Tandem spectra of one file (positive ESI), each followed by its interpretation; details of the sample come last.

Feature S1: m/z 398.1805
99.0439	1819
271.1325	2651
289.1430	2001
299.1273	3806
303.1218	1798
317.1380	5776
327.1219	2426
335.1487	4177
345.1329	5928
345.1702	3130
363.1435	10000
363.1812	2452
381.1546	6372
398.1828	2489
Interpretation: Likely formula C19H24O8 ([M+NH4]+, ion C19H28NO8+). Estimated probability 0.98. Eluted at 4.7 min.
Peak assignments: 99.0439 C5H7O2+; 271.1325 C17H19O3+ loss of C2H9NO5; 289.1430 C17H21O4+ loss of C2H7NO4; 299.1273 C18H19O4+ loss of CH9NO4; 303.1218 C17H19O5+ loss of C2H9NO3; 317.1380 C18H21O5+ loss of CH7NO3; 327.1219 C19H19O5+ loss of H9NO3; 335.1487 C18H23O6+ loss of CH5NO2; 345.1329 C19H21O6+ loss of 2 H2O + NH3; 363.1435 C19H23O7+ loss of H2O + NH3; 381.1546 C19H25O8+ loss of NH3; 398.1828 precursor

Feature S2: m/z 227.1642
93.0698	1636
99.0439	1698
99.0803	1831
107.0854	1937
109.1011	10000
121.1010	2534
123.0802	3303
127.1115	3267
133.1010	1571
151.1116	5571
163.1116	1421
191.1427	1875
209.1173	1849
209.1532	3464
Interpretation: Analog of 7-methylidene-10-oxo-4-propan-2-ylundec-5-enoic acid (C=C(C=CC(CCC(=O)O)C(C)C)CCC(C)=O); mass difference -26.0157, -C2H2. So [M+H]+ of C13H22O3. Treat the relationship as a lead only. Eluted at 4.7 min.
Peak assignments: 93.0698 C7H9+ loss of C6H14O3; 99.0439 C5H7O2+ loss of C8H16O; 107.0854 C8H11+ loss of C5H12O3; 109.1011 C8H13+ loss of C5H10O3; 127.1115 C8H15O+ loss of C5H8O2; 151.1116 C10H15O+ loss of C3H8O2; 163.1116 C11H15O+ loss of C2H8O2; 191.1427 C13H19O+ loss of 2 H2O; 209.1532 C13H21O2+ loss of H2O

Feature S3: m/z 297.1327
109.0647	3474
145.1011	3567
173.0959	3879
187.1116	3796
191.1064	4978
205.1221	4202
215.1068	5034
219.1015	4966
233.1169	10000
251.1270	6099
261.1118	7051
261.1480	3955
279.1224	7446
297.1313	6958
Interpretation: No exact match. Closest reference: artemisinin, CC1CCC2C(C)C(=O)OC3OC4(C)CCC1C32OO4 ([M+H-H2O]+ 265.1434), shifted by +31.9898 (+O2). That gives C15H21O6+. The link is tentative. Eluted at 4.7 min.
Peak assignments: 109.0647 C7H9O+ loss of C8H12O5; 173.0959 C12H13O+ loss of C3H8O5; 187.1116 C13H15O+ loss of C2H6O5; 191.1064 C12H15O2+ loss of C3H6O4; 205.1221 C13H17O2+ loss of C2H4O4; 215.1068 C14H15O2+ loss of CH6O4; 219.1015 C13H15O3+ loss of C2H6O3; 233.1169 C14H17O3+ loss of CH2O2 + H2O; 251.1270 C14H19O4+ loss of CH2O2; 261.1118 C15H17O4+ loss of 2 H2O; 279.1224 C15H19O5+ loss of H2O; 297.1313 precursor

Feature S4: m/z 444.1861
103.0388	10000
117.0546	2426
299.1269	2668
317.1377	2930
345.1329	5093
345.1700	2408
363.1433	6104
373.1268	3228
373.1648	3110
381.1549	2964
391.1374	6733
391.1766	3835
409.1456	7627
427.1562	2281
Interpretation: Likely formula C20H26O10 ([M+NH4]+, ion C20H30NO10+). Estimated probability 0.96. Eluted at 4.7 min.
Peak assignments: 103.0388 C4H7O3+; 117.0546 C5H9O3+; 299.1269 C18H19O4+ loss of C2H11NO6; 317.1377 C18H21O5+ loss of C2H9NO5; 345.1329 C19H21O6+ loss of CH9NO4; 363.1433 C19H23O7+ loss of CH7NO3; 373.1268 C20H21O7+ loss of H9NO3; 381.1549 C19H25O8+ loss of CH5NO2; 391.1374 C20H23O8+ loss of 2 H2O + NH3

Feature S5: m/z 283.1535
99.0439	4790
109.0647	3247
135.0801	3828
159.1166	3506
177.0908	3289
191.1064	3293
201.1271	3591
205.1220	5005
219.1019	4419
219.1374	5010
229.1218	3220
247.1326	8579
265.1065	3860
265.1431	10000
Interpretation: Not annotated. Eluted at 4.7 min.

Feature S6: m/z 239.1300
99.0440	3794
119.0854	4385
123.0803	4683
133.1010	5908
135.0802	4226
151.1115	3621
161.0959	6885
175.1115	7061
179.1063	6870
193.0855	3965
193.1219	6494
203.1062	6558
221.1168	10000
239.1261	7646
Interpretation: Composition C13H19O4+; not identified further. Estimated probability 0.92. Eluted at 4.7 min.
Peak assignments: 99.0440 C5H7O2+ loss of C8H12O2; 119.0854 C9H11+ loss of C4H8O4; 151.1115 C10H15O+ loss of C3H4O3; 161.0959 C11H13O+ loss of C2H6O3; 175.1115 C12H15O+ loss of CH2O2 + H2O; 179.1063 C11H15O2+ loss of C2H4O2; 193.0855 C11H13O3+ loss of C2H6O; 193.1219 C12H17O2+ loss of CH2O2; 203.1062 C13H15O2+ loss of 2 H2O; 221.1168 C13H17O3+ loss of H2O; 239.1261 precursor

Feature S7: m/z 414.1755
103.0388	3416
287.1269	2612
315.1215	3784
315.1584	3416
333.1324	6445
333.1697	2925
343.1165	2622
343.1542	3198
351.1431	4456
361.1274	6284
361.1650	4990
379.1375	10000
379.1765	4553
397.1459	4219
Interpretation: Composition C19H28NO9+; not identified further. Estimated probability 1.00. Eluted at 4.7 min.
Peak assignments: 103.0388 C4H7O3+; 287.1269 C17H19O4+ loss of C2H9NO5; 315.1215 C18H19O5+ loss of CH9NO4; 333.1324 C18H21O6+ loss of CH7NO3; 343.1165 C19H19O6+ loss of H9NO3; 351.1431 C18H23O7+ loss of CH5NO2; 361.1274 C19H21O7+ loss of 2 H2O + NH3; 379.1375 C19H23O8+ loss of H2O + NH3

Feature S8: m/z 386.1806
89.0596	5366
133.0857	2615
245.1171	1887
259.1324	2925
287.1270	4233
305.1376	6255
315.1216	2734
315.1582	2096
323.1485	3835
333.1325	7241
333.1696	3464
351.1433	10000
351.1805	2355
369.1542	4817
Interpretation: Likely formula C18H24O8 ([M+NH4]+, ion C18H28NO8+). Estimated probability 0.97. Eluted at 4.7 min.
Peak assignments: 89.0596 C4H9O2+; 245.1171 C15H17O3+ loss of C3H11NO5; 259.1324 C16H19O3+ loss of C2H9NO5; 287.1270 C17H19O4+ loss of CH9NO4; 305.1376 C17H21O5+ loss of CH7NO3; 315.1216 C18H19O5+ loss of H9NO3; 323.1485 C17H23O6+ loss of CH5NO2; 333.1325 C18H21O6+ loss of 2 H2O + NH3; 351.1433 C18H23O7+ loss of H2O + NH3; 369.1542 C18H25O8+ loss of NH3

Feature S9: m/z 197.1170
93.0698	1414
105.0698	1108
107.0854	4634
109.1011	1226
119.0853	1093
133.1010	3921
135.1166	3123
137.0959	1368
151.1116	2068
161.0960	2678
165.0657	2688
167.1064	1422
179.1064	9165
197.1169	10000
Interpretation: Level 3: C11H16O3 | [M+H]+ | Loliolide or isomer | CC1(C)CC(O)CC2(C)OC(=O)C=C12. (Benzofurans). Eluted at 4.8 min.
Peak assignments: 93.0698 C7H9+ loss of C4H8O3; 105.0698 C8H9+ loss of C3H8O3; 107.0854 C8H11+ loss of C3H6O3; 109.1011 C8H13+ loss of C3H4O3; 119.0853 C9H11+ loss of C2H6O3; 135.1166 C10H15+ loss of CH2O3; 137.0959 C9H13O+ loss of C2H4O2; 151.1116 C10H15O+ loss of CH2O2; 161.0960 C11H13O+ loss of 2 H2O; 179.1064 C11H15O2+ loss of H2O; 197.1169 precursor

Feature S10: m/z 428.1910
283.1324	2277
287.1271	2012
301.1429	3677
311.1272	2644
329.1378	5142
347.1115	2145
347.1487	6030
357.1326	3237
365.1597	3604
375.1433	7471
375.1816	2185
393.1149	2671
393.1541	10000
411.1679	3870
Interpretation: Likely formula C20H26O9 ([M+NH4]+, ion C20H30NO9+). Estimated probability 0.97. Eluted at 4.8 min.
Peak assignments: 283.1324 C18H19O3+ loss of C2H11NO6; 287.1271 C17H19O4+ loss of C3H11NO5; 301.1429 C18H21O4+ loss of C2H9NO5; 311.1272 C19H19O4+ loss of CH11NO5; 329.1378 C19H21O5+ loss of CH9NO4; 347.1115 C18H19O7+ loss of C2H11NO2; 347.1487 C19H23O6+ loss of CH7NO3; 357.1326 C20H21O6+ loss of H9NO3; 365.1597 C19H25O7+ loss of CH5NO2; 375.1433 C20H23O7+ loss of 2 H2O + NH3; 393.1541 C20H25O8+ loss of H2O + NH3

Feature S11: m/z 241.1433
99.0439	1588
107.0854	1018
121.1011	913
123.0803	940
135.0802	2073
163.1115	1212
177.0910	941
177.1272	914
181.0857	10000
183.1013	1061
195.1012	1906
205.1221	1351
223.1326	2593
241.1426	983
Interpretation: Likely formula C13H20O4 ([M+H]+, ion C13H21O4+). Estimated probability 0.95. Eluted at 4.8 min.
Peak assignments: 99.0439 C5H7O2+ loss of C8H14O2; 107.0854 C8H11+ loss of C5H10O4; 163.1115 C11H15O+ loss of C2H6O3; 177.0910 C11H13O2+ loss of C2H8O2; 177.1272 C12H17O+ loss of CH2O2 + H2O; 181.0857 C10H13O3+ loss of C3H8O; 183.1013 C10H15O3+ loss of C3H6O; 195.1012 C11H15O3+ loss of C2H6O; 205.1221 C13H17O2+ loss of 2 H2O; 223.1326 C13H19O3+ loss of H2O; 241.1426 precursor

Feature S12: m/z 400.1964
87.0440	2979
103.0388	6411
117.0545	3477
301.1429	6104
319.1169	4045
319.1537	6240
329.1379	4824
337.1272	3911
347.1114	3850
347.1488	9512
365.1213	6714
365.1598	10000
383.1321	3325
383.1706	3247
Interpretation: Likely formula C19H26O8 ([M+NH4]+, ion C19H30NO8+). Estimated probability 0.96. Eluted at 4.8 min.
Peak assignments: 87.0440 C4H7O2+; 103.0388 C4H7O3+; 117.0545 C5H9O3+; 301.1429 C18H21O4+ loss of CH9NO4; 319.1169 C17H19O6+ loss of C2H11NO2; 319.1537 C18H23O5+ loss of CH7NO3; 329.1379 C19H21O5+ loss of H9NO3; 337.1272 C17H21O7+ loss of C2H9NO; 347.1488 C19H23O6+ loss of 2 H2O + NH3; 365.1598 C19H25O7+ loss of H2O + NH3; 383.1706 C19H27O8+ loss of NH3

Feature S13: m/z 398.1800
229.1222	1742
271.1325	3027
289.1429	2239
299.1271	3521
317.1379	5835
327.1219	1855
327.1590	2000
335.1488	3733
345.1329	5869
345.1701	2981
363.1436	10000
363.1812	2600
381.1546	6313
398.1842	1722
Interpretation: Likely formula C19H24O8 ([M+NH4]+, ion C19H28NO8+). Estimated probability 0.98. Eluted at 4.8 min.
Peak assignments: 229.1222 C15H17O2+ loss of C4H11NO6; 271.1325 C17H19O3+ loss of C2H9NO5; 289.1429 C17H21O4+ loss of C2H7NO4; 299.1271 C18H19O4+ loss of CH9NO4; 317.1379 C18H21O5+ loss of CH7NO3; 327.1219 C19H19O5+ loss of H9NO3; 335.1488 C18H23O6+ loss of CH5NO2; 345.1329 C19H21O6+ loss of 2 H2O + NH3; 363.1436 C19H23O7+ loss of H2O + NH3; 381.1546 C19H25O8+ loss of NH3; 398.1842 precursor

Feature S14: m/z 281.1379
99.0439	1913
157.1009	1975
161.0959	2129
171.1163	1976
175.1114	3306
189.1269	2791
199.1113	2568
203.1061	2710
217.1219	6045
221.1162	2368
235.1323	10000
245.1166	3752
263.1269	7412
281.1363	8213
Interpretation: Composition C15H21O5+; not identified further. Estimated probability 1.00. Eluted at 4.8 min.
Peak assignments: 99.0439 C5H7O2+ loss of C10H14O3; 157.1009 C12H13+ loss of C3H8O5; 161.0959 C11H13O+ loss of C4H8O4; 171.1163 C13H15+ loss of C2H6O5; 175.1114 C12H15O+ loss of C3H6O4; 189.1269 C13H17O+ loss of C2H4O4; 199.1113 C14H15O+ loss of CH6O4; 203.1061 C13H15O2+ loss of C2H6O3; 217.1219 C14H17O2+ loss of CH2O2 + H2O; 221.1162 C13H17O3+ loss of C2H4O2; 235.1323 C14H19O3+ loss of CH2O2; 245.1166 C15H17O3+ loss of 2 H2O; 263.1269 C15H19O4+ loss of H2O; 281.1363 precursor

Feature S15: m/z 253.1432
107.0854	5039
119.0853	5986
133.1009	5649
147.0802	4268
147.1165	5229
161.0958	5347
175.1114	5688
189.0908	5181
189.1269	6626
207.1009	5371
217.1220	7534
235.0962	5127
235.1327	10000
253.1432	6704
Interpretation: Composition C14H21O4+; not identified further. Estimated probability 1.00. Eluted at 4.8 min.
Peak assignments: 107.0854 C8H11+ loss of C6H10O4; 119.0853 C9H11+ loss of C5H10O4; 147.0802 C10H11O+ loss of C4H10O3; 147.1165 C11H15+ loss of C3H6O4; 161.0958 C11H13O+ loss of C3H8O3; 175.1114 C12H15O+ loss of C2H6O3; 189.0908 C12H13O2+ loss of C2H8O2; 189.1269 C13H17O+ loss of CH2O2 + H2O; 207.1009 C12H15O3+ loss of C2H6O; 217.1220 C14H17O2+ loss of 2 H2O; 235.1327 C14H19O3+ loss of H2O; 253.1432 precursor

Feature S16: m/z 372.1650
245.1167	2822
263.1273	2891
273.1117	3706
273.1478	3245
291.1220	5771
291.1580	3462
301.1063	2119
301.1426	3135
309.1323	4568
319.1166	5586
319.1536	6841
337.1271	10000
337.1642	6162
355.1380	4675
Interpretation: Likely formula C17H22O8 ([M+NH4]+, ion C17H26NO8+). Estimated probability 0.98. Eluted at 4.8 min.
Peak assignments: 245.1167 C15H17O3+ loss of C2H9NO5; 263.1273 C15H19O4+ loss of C2H7NO4; 273.1117 C16H17O4+ loss of CH9NO4; 291.1220 C16H19O5+ loss of CH7NO3; 301.1063 C17H17O5+ loss of H9NO3; 309.1323 C16H21O6+ loss of CH5NO2; 319.1166 C17H19O6+ loss of 2 H2O + NH3; 337.1271 C17H21O7+ loss of H2O + NH3; 355.1380 C17H23O8+ loss of NH3

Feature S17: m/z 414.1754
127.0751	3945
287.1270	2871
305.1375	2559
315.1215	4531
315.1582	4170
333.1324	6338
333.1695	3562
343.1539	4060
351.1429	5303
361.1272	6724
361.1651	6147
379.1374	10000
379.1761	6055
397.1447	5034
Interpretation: Likely formula C19H24O9 ([M+NH4]+, ion C19H28NO9+). Estimated probability 0.97. Eluted at 4.9 min.
Peak assignments: 127.0751 C7H11O2+; 287.1270 C17H19O4+ loss of C2H9NO5; 305.1375 C17H21O5+ loss of C2H7NO4; 315.1215 C18H19O5+ loss of CH9NO4; 333.1324 C18H21O6+ loss of CH7NO3; 351.1429 C18H23O7+ loss of CH5NO2; 361.1272 C19H21O7+ loss of 2 H2O + NH3; 379.1374 C19H23O8+ loss of H2O + NH3

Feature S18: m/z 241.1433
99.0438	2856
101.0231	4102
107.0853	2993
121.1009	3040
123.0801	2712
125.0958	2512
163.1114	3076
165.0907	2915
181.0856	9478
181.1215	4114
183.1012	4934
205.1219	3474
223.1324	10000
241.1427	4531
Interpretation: Likely formula C13H20O4 ([M+H]+, ion C13H21O4+). Estimated probability 0.93. Eluted at 4.9 min.
Peak assignments: 99.0438 C5H7O2+ loss of C8H14O2; 101.0231 C4H5O3+ loss of C9H16O; 107.0853 C8H11+ loss of C5H10O4; 125.0958 C8H13O+ loss of C5H8O3; 163.1114 C11H15O+ loss of C2H6O3; 165.0907 C10H13O2+ loss of C3H8O2; 181.0856 C10H13O3+ loss of C3H8O; 181.1215 C11H17O2+ loss of C2H4O2; 183.1012 C10H15O3+ loss of C3H6O; 205.1219 C13H17O2+ loss of 2 H2O; 223.1324 C13H19O3+ loss of H2O; 241.1427 precursor

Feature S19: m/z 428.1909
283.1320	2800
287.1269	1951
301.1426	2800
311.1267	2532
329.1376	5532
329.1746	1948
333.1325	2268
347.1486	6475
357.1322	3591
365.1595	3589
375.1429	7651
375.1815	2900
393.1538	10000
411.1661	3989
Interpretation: Likely formula C20H26O9 ([M+NH4]+, ion C20H30NO9+). Estimated probability 0.96. Eluted at 4.9 min.
Peak assignments: 283.1320 C18H19O3+ loss of C2H11NO6; 287.1269 C17H19O4+ loss of C3H11NO5; 301.1426 C18H21O4+ loss of C2H9NO5; 311.1267 C19H19O4+ loss of CH11NO5; 329.1376 C19H21O5+ loss of CH9NO4; 333.1325 C18H21O6+ loss of C2H9NO3; 347.1486 C19H23O6+ loss of CH7NO3; 357.1322 C20H21O6+ loss of H9NO3; 365.1595 C19H25O7+ loss of CH5NO2; 375.1429 C20H23O7+ loss of 2 H2O + NH3; 393.1538 C20H25O8+ loss of H2O + NH3

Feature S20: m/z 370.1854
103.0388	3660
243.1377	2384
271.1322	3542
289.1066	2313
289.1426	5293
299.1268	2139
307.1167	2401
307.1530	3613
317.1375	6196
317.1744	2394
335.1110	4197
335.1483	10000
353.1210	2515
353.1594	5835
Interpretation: Likely formula C18H24O7 ([M+NH4]+, ion C18H28NO7+). Estimated probability 0.97. Eluted at 4.9 min.
Peak assignments: 103.0388 C4H7O3+; 243.1377 C16H19O2+ loss of C2H9NO5; 271.1322 C17H19O3+ loss of CH9NO4; 289.1066 C16H17O5+ loss of C2H11NO2; 289.1426 C17H21O4+ loss of CH7NO3; 299.1268 C18H19O4+ loss of H9NO3; 307.1167 C16H19O6+ loss of C2H9NO; 307.1530 C17H23O5+ loss of CH5NO2; 317.1375 C18H21O5+ loss of 2 H2O + NH3; 335.1483 C18H23O6+ loss of H2O + NH3; 353.1594 C18H25O7+ loss of NH3

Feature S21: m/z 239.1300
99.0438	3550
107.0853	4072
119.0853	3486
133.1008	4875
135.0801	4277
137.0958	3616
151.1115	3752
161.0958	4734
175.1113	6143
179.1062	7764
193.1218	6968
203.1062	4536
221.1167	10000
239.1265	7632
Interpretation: Composition C13H19O4+; not identified further. Estimated probability 0.92. Eluted at 4.9 min.
Peak assignments: 99.0438 C5H7O2+ loss of C8H12O2; 107.0853 C8H11+ loss of C5H8O4; 119.0853 C9H11+ loss of C4H8O4; 137.0958 C9H13O+ loss of C4H6O3; 151.1115 C10H15O+ loss of C3H4O3; 161.0958 C11H13O+ loss of C2H6O3; 175.1113 C12H15O+ loss of CH2O2 + H2O; 179.1062 C11H15O2+ loss of C2H4O2; 193.1218 C12H17O2+ loss of CH2O2; 203.1062 C13H15O2+ loss of 2 H2O; 221.1167 C13H17O3+ loss of H2O; 239.1265 precursor

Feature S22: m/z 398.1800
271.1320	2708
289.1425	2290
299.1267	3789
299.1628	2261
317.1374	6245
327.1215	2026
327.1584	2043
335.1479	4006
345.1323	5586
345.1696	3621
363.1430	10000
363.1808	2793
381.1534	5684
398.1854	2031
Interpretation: Likely formula C19H24O8 ([M+NH4]+, ion C19H28NO8+). Estimated probability 0.99. Eluted at 4.9 min.
Peak assignments: 271.1320 C17H19O3+ loss of C2H9NO5; 289.1425 C17H21O4+ loss of C2H7NO4; 299.1267 C18H19O4+ loss of CH9NO4; 317.1374 C18H21O5+ loss of CH7NO3; 327.1215 C19H19O5+ loss of H9NO3; 335.1479 C18H23O6+ loss of CH5NO2; 345.1323 C19H21O6+ loss of 2 H2O + NH3; 363.1430 C19H23O7+ loss of H2O + NH3; 381.1534 C19H25O8+ loss of NH3

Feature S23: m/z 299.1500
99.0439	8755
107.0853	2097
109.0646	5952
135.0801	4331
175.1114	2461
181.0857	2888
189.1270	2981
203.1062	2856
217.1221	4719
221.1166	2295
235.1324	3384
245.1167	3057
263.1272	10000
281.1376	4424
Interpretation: Composition C15H23O6+; not identified further. Estimated probability 1.00. Eluted at 4.9 min.
Peak assignments: 99.0439 C5H7O2+; 107.0853 C8H11+ loss of C7H12O6; 109.0646 C7H9O+ loss of C8H14O5; 175.1114 C12H15O+ loss of C3H8O5; 181.0857 C10H13O3+ loss of C5H10O3; 189.1270 C13H17O+ loss of C2H6O5; 203.1062 C13H15O2+ loss of C2H8O4; 217.1221 C14H17O2+ loss of CH6O4; 221.1166 C13H17O3+ loss of C2H6O3; 235.1324 C14H19O3+ loss of CH2O2 + H2O; 245.1167 C15H17O3+ loss of 3 H2O; 263.1272 C15H19O4+ loss of 2 H2O; 281.1376 C15H21O5+ loss of H2O

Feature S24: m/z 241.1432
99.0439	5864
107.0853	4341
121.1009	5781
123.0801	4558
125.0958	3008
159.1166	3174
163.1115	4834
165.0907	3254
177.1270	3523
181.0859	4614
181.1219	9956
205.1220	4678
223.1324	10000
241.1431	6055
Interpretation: Likely formula C13H20O4 ([M+H]+, ion C13H21O4+). Estimated probability 0.92. Eluted at 5.0 min.
Peak assignments: 99.0439 C5H7O2+ loss of C8H14O2; 107.0853 C8H11+ loss of C5H10O4; 125.0958 C8H13O+ loss of C5H8O3; 163.1115 C11H15O+ loss of C2H6O3; 165.0907 C10H13O2+ loss of C3H8O2; 177.1270 C12H17O+ loss of CH2O2 + H2O; 181.0859 C10H13O3+ loss of C3H8O; 181.1219 C11H17O2+ loss of C2H4O2; 205.1220 C13H17O2+ loss of 2 H2O; 223.1324 C13H19O3+ loss of H2O; 241.1431 precursor

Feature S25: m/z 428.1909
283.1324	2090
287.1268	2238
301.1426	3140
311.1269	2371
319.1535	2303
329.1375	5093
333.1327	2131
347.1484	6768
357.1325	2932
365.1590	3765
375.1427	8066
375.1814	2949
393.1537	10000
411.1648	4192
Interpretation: Likely formula C20H26O9 ([M+NH4]+, ion C20H30NO9+). Estimated probability 0.98. Eluted at 5.0 min.
Peak assignments: 283.1324 C18H19O3+ loss of C2H11NO6; 287.1268 C17H19O4+ loss of C3H11NO5; 301.1426 C18H21O4+ loss of C2H9NO5; 311.1269 C19H19O4+ loss of CH11NO5; 319.1535 C18H23O5+ loss of C2H7NO4; 329.1375 C19H21O5+ loss of CH9NO4; 333.1327 C18H21O6+ loss of C2H9NO3; 347.1484 C19H23O6+ loss of CH7NO3; 357.1325 C20H21O6+ loss of H9NO3; 365.1590 C19H25O7+ loss of CH5NO2; 375.1427 C20H23O7+ loss of 2 H2O + NH3; 393.1537 C20H25O8+ loss of H2O + NH3; 411.1648 C20H27O9+ loss of NH3

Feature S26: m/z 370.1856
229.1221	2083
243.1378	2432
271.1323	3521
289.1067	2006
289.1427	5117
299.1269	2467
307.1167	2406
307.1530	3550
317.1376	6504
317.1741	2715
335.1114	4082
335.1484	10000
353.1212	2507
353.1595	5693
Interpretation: Likely formula C18H24O7 ([M+NH4]+, ion C18H28NO7+). Estimated probability 0.98. Eluted at 5.0 min.
Peak assignments: 229.1221 C15H17O2+ loss of C3H11NO5; 243.1378 C16H19O2+ loss of C2H9NO5; 271.1323 C17H19O3+ loss of CH9NO4; 289.1067 C16H17O5+ loss of C2H11NO2; 289.1427 C17H21O4+ loss of CH7NO3; 299.1269 C18H19O4+ loss of H9NO3; 307.1167 C16H19O6+ loss of C2H9NO; 307.1530 C17H23O5+ loss of CH5NO2; 317.1376 C18H21O5+ loss of 2 H2O + NH3; 335.1484 C18H23O6+ loss of H2O + NH3; 353.1595 C18H25O7+ loss of NH3

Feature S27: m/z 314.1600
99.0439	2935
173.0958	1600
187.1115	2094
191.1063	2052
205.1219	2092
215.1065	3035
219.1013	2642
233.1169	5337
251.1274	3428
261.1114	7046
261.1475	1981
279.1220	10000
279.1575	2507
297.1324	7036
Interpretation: Level 3: related to the [M+NH4]+ ion of Ambrosic acid, C=C(C(=O)O)C1CC2(C)C(=O)CCC23OC1CC3C, with +O2 (+31.9898 Da). Likely C15H20O6, observed as [M+NH4]+. The link is tentative. Eluted at 5.0 min.
Peak assignments: 99.0439 C5H7O2+; 173.0958 C12H13O+ loss of C3H11NO5; 187.1115 C13H15O+ loss of C2H9NO5; 191.1063 C12H15O2+ loss of C3H9NO4; 205.1219 C13H17O2+ loss of C2H7NO4; 215.1065 C14H15O2+ loss of CH9NO4; 219.1013 C13H15O3+ loss of C2H9NO3; 233.1169 C14H17O3+ loss of CH7NO3; 251.1274 C14H19O4+ loss of CH5NO2; 261.1114 C15H17O4+ loss of 2 H2O + NH3; 279.1220 C15H19O5+ loss of H2O + NH3; 297.1324 C15H21O6+ loss of NH3

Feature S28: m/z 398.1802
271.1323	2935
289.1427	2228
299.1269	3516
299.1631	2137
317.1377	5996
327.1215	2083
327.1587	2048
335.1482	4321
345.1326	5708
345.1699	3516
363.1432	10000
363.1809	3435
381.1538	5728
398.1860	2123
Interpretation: Likely formula C19H24O8 ([M+NH4]+, ion C19H28NO8+). Estimated probability 0.98. Eluted at 5.0 min.
Peak assignments: 271.1323 C17H19O3+ loss of C2H9NO5; 289.1427 C17H21O4+ loss of C2H7NO4; 299.1269 C18H19O4+ loss of CH9NO4; 317.1377 C18H21O5+ loss of CH7NO3; 327.1215 C19H19O5+ loss of H9NO3; 335.1482 C18H23O6+ loss of CH5NO2; 345.1326 C19H21O6+ loss of 2 H2O + NH3; 363.1432 C19H23O7+ loss of H2O + NH3; 381.1538 C19H25O8+ loss of NH3

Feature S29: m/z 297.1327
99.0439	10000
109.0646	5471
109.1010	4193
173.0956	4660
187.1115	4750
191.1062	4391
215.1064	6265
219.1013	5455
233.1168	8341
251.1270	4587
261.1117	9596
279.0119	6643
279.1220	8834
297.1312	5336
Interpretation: Composition C15H21O6+; not identified further. Estimated probability 1.00. Eluted at 5.0 min.
Peak assignments: 99.0439 C5H7O2+ loss of C10H14O4; 109.0646 C7H9O+ loss of C8H12O5; 109.1010 C8H13+ loss of C7H8O6; 173.0956 C12H13O+ loss of C3H8O5; 187.1115 C13H15O+ loss of C2H6O5; 191.1062 C12H15O2+ loss of C3H6O4; 215.1064 C14H15O2+ loss of CH6O4; 219.1013 C13H15O3+ loss of C2H6O3; 233.1168 C14H17O3+ loss of CH2O2 + H2O; 251.1270 C14H19O4+ loss of CH2O2; 261.1117 C15H17O4+ loss of 2 H2O; 279.1220 C15H19O5+ loss of H2O; 297.1312 precursor

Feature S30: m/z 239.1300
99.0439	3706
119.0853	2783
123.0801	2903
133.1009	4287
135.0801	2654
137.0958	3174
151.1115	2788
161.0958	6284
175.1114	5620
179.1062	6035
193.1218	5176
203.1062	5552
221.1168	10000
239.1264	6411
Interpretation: Composition C13H19O4+; not identified further. Estimated probability 0.92. Eluted at 5.0 min.
Peak assignments: 99.0439 C5H7O2+ loss of C8H12O2; 119.0853 C9H11+ loss of C4H8O4; 137.0958 C9H13O+ loss of C4H6O3; 151.1115 C10H15O+ loss of C3H4O3; 161.0958 C11H13O+ loss of C2H6O3; 175.1114 C12H15O+ loss of CH2O2 + H2O; 179.1062 C11H15O2+ loss of C2H4O2; 193.1218 C12H17O2+ loss of CH2O2; 203.1062 C13H15O2+ loss of 2 H2O; 221.1168 C13H17O3+ loss of H2O; 239.1264 precursor
